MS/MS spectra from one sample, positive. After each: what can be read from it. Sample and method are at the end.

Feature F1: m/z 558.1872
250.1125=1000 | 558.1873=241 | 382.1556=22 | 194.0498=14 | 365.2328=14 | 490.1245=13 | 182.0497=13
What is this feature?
Ion formula C22H32N5O10S+; adduct and structure open. Class: Purine nucleosides. Collision energy 15.
Peaks: 250.1125: C11H16N5S+; 558.1873: C22H32N5O10S+ (precursor)

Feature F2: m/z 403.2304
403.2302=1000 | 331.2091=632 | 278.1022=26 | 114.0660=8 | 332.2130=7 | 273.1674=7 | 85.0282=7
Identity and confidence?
C18H36NaO8+; most likely C18H36O8 as [M+Na]+. No structure assigned. Class: Carboxylic acids and derivatives. Collision energy 30.
Peaks: 331.2091: C15H32NaO6+; 403.2302: C18H36NaO8+ (precursor)
Candidates for C18H36O8 [M+Na]+, with the chance of each: CCC(C)COCCOCCOCCOCCOCCOCCC(=O)O, p=0.30; CCCCCOCCOCCOCCOCCOCCOCCC(=O)O, p=0.30; not listed, p=0.40

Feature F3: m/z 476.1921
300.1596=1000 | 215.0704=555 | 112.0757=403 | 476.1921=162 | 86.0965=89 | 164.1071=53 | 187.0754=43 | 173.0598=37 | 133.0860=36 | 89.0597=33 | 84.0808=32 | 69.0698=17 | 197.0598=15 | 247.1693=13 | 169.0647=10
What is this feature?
Ion formula probably C24H30NO9+. Collision energy 25.
Peaks: 86.0965: C5H12N+; 112.0757: C6H10NO+; 164.1071: C10H14NO+; 187.0754: C12H11O2+; 215.0704: C13H11O3+; 300.1596: C18H22NO3+; 476.1921: C24H30NO9+ (precursor)

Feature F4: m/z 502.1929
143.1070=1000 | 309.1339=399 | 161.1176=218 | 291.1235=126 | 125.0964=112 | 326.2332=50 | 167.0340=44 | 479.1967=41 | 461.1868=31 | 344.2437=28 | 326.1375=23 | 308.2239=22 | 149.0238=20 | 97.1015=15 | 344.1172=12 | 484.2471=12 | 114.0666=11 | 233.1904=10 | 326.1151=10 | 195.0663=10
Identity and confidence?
C22H32NO12+; most likely C22H28O12 as [M+NH4]+. No structure assigned. Class: Organooxygen compounds. Collision energy 15.
Peaks: 125.0964: C8H13O+; 143.1070: C8H15O2+; 161.1176: C8H17O3+; 167.0340: C8H7O4+; 291.1235: C16H19O5+; 309.1339: C16H21O6+

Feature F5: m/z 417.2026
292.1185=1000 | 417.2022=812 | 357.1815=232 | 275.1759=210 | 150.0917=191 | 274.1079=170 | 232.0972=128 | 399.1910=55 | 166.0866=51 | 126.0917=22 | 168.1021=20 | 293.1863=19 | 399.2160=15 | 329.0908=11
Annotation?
Ion formula C22H29N2O6+; adduct and structure open. Collision energy 20.
Peaks: 150.0917: C9H12NO+; 166.0866: C9H12NO2+; 232.0972: C13H14NO3+; 274.1079: C15H16NO4+; 275.1759: C16H23N2O2+; 292.1185: C15H18NO5+; 357.1815: C20H25N2O4+; 399.1910: C22H27N2O5+; 417.2022: C22H29N2O6+ (precursor)

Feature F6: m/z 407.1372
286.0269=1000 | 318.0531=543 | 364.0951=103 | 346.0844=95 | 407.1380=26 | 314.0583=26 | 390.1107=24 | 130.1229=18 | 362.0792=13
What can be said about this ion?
[M+H]+ of Amlodipine metabolite M9 (C20H23ClN2O5); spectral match. CCOC(=O)c1c(COCCN)nc(C)c(C(=O)OC)c1-c1ccccc1Cl. Collision energy 30.
Peaks: 318.0531: C16H13ClNO4+; 346.0844: C18H17ClNO4+; 364.0951: C18H19ClNO5+; 390.1107: C20H21ClNO5+; 407.1380: C20H24ClN2O5+ (precursor)

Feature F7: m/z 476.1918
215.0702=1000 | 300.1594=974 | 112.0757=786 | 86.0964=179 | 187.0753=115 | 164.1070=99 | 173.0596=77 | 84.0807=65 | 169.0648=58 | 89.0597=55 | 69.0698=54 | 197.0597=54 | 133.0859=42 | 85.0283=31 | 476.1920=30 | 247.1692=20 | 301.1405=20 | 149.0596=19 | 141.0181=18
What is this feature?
Ion formula probably C24H30NO9+. Collision energy 30.
Peaks: 69.0698: C5H9+; 84.0807: C5H10N+; 86.0964: C5H12N+; 89.0597: C4H9O2+; 112.0757: C6H10NO+; 133.0859: C6H13O3+; 164.1070: C10H14NO+; 169.0648: C12H9O+; 173.0596: C11H9O2+; 187.0753: C12H11O2+; 197.0597: C13H9O2+; 215.0702: C13H11O3+; 300.1594: C18H22NO3+; 476.1920: C24H30NO9+ (precursor)

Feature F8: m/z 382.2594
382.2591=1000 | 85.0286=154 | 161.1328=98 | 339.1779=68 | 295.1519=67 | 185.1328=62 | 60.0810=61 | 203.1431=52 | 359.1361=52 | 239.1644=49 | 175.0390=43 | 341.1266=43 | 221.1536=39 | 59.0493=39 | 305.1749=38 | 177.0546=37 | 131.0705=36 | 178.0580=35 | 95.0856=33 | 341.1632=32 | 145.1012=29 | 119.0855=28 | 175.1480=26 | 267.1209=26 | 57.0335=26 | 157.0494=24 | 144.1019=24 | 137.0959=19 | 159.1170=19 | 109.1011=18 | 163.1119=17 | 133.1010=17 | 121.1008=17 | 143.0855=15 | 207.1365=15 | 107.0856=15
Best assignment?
[M+H]+ of CAR 14:3;O, C21H35NO5 (rule-based lipid annotation). Collision energy 25.
Peaks: 57.0335: C3H5O+; 59.0493: C3H7O+; 60.0810: C3H10N+; 85.0286: C4H5O2+; 95.0856: C7H11+; 107.0856: C8H11+; 109.1011: C8H13+; 119.0855: C9H11+; 121.1008: C9H13+; 131.0705: C6H11O3+; 133.1010: C10H13+; 137.0959: C9H13O+; 143.0855: C11H11+; 144.1019: C7H14NO2+; 145.1012: C11H13+; 157.0494: C7H9O4+; 159.1170: C12H15+; 161.1328: C12H17+; 163.1119: C11H15O+; 175.0390: C10H7O3+; 175.1480: C13H19+; 177.0546: C10H9O3+; 185.1328: C14H17+; 203.1431: C14H19O+; 221.1536: C14H21O2+; 239.1644: C14H23O3+; 305.1749: C18H25O4+; 382.2591: C21H36NO5+ (precursor)

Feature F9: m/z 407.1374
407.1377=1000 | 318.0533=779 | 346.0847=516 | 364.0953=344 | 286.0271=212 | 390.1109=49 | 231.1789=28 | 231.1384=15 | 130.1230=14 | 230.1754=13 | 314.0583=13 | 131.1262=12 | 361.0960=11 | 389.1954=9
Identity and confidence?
C20H23ClN2O5, seen as [M+H]+. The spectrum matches Amlodipine metabolite M9, C(CN)OCc1nc(C)c(C(=O)OC)c(-c2ccccc2Cl)c1C(=O)OCC (MSI level 2). Collision energy 20.
Peaks: 318.0533: C16H13ClNO4+; 346.0847: C18H17ClNO4+; 364.0953: C18H19ClNO5+; 390.1109: C20H21ClNO5+; 407.1377: C20H24ClN2O5+ (precursor)

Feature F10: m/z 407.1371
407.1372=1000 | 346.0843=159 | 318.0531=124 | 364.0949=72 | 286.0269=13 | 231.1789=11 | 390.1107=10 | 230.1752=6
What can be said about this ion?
Best structure, with high confidence: Amlodipine metabolite M9, CCOC(=O)c1c(COCCN)nc(C)c(C(=O)OC)c1-c1ccccc1Cl (C20H23ClN2O5, [M+H]+). Class: Pyridines and derivatives. Collision energy 15.
Peaks: 318.0531: C16H13ClNO4+; 346.0843: C18H17ClNO4+; 364.0949: C18H19ClNO5+; 390.1107: C20H21ClNO5+; 407.1372: C20H24ClN2O5+ (precursor)
Candidates for C20H23ClN2O5 [M+H]+, with the chance of each: Amlodipine metabolite M9, CCOC(=O)c1c(COCCN)nc(C)c(C(=O)OC)c1-c1ccccc1Cl, p=0.92; not listed, p=0.08

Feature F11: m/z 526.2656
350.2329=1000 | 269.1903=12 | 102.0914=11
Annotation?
Ion formula C26H40NO10+; adduct and structure open. Collision energy 20.
Peaks: 350.2329: C20H32NO4+

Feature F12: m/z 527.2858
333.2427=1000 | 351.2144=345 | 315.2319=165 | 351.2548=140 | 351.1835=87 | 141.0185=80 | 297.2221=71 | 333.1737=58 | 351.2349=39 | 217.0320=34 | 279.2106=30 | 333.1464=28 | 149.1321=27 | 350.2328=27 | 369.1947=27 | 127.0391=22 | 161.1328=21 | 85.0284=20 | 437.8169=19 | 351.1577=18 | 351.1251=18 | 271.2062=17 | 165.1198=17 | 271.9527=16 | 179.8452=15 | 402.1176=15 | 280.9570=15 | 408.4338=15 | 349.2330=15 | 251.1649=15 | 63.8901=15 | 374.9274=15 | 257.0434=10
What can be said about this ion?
C27H43O10+; most likely C27H42O10 as [M+H]+. No structure assigned. Collision energy 25.
Peaks: 141.0185: C6H5O4+; 297.2221: C21H29O+; 315.2319: C21H31O2+; 333.2427: C21H33O3+
Candidates for C27H42O10 [M+H]+, with the chance of each: CC12CC(=O)C3C(CCC4CC(OC5OC(C(=O)O)C(O)C(O)C5O)CCC43C)C1CCC2C(O)CO, p=0.15; CC12CCC(OC3OC(C(=O)O)C(O)C(O)C3O)CC1CCC1C2CCC2(C)C1CCC2(O)C(=O)CO, p=0.07; not listed, p=0.78

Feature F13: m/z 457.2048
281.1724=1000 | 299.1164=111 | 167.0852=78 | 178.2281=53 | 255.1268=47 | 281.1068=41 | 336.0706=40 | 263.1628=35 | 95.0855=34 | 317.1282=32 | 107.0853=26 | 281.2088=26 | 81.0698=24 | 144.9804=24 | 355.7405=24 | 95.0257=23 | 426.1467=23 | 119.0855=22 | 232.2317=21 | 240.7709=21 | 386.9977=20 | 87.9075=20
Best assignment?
C20H34NaO10+; most likely C20H34O10 as [M+Na]+. No structure assigned. Class: Fatty Acyls. Collision energy 40.
Peaks: 167.0852: C13H11+; 281.1724: C14H26NaO4+

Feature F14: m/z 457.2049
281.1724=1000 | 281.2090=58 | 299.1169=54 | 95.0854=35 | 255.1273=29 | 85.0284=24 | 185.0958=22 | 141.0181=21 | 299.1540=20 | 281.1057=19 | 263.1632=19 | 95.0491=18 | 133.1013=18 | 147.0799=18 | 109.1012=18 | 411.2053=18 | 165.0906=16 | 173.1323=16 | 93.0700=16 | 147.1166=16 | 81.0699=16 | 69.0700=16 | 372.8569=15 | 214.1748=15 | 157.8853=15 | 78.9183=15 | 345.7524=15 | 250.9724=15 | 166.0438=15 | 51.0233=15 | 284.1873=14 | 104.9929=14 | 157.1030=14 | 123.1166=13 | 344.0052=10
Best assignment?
C20H34NaO10+; most likely C20H34O10 as [M+Na]+. No structure assigned. Class: Fatty Acyls. Collision energy 40.
Peaks: 281.1724: C14H26NaO4+; 281.2090: C15H30NaO3+

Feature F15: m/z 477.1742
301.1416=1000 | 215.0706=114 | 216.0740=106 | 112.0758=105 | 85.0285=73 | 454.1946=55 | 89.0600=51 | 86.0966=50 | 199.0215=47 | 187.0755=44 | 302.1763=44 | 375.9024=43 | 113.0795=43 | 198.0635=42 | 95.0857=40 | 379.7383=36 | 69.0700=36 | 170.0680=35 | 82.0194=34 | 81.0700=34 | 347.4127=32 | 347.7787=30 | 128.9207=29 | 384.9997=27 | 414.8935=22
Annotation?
C22H30NaO10+; most likely C22H30O10 as [M+Na]+. No structure assigned. Collision energy 40.
Peaks: 85.0285: C4H5O2+; 89.0600: C4H9O2+; 187.0755: C12H11O2+; 199.0215: C6H8NaO6+; 215.0706: C13H11O3+; 301.1416: C16H22NaO4+

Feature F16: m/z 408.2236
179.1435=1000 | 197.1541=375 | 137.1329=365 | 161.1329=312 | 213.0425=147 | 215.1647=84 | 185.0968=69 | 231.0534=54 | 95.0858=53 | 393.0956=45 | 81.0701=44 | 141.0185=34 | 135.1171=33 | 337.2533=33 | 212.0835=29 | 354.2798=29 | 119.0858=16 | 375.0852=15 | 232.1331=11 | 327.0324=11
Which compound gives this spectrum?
C18H34NO9+; most likely C18H30O9 as [M+NH4]+. No structure assigned. Collision energy 20.
Peaks: 81.0701: C6H9+; 95.0858: C7H11+; 137.1329: C10H17+; 161.1329: C12H17+; 179.1435: C12H19O+; 185.0968: C13H13O+; 197.1541: C12H21O2+; 215.1647: C12H23O3+

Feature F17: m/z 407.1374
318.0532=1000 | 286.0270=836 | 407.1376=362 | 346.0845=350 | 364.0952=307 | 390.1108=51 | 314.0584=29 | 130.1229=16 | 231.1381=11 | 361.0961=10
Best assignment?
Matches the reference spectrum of Amlodipine metabolite M9. Formula C20H23ClN2O5, ion [M+H]+, structure CCOC(=O)c1c(COCCN)nc(C)c(C(=O)OC)c1-c1ccccc1Cl. Collision energy 25.
Peaks: 318.0532: C16H13ClNO4+; 346.0845: C18H17ClNO4+; 364.0952: C18H19ClNO5+; 390.1108: C20H21ClNO5+; 407.1376: C20H24ClN2O5+ (precursor)

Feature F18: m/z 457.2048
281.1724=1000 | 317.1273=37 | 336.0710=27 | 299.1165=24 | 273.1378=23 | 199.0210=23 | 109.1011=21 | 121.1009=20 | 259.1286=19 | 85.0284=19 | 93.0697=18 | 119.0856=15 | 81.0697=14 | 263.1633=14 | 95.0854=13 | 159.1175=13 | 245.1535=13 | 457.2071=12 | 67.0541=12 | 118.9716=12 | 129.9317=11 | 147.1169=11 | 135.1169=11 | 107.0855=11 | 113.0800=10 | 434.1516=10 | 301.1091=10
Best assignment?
C20H34NaO10+; most likely C20H34O10 as [M+Na]+. No structure assigned. Class: Fatty Acyls. Collision energy 40.
Peaks: 281.1724: C14H26NaO4+; 457.2071: C20H34NaO10+ (precursor)

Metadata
Organism listed for the study: Homo sapiens
Data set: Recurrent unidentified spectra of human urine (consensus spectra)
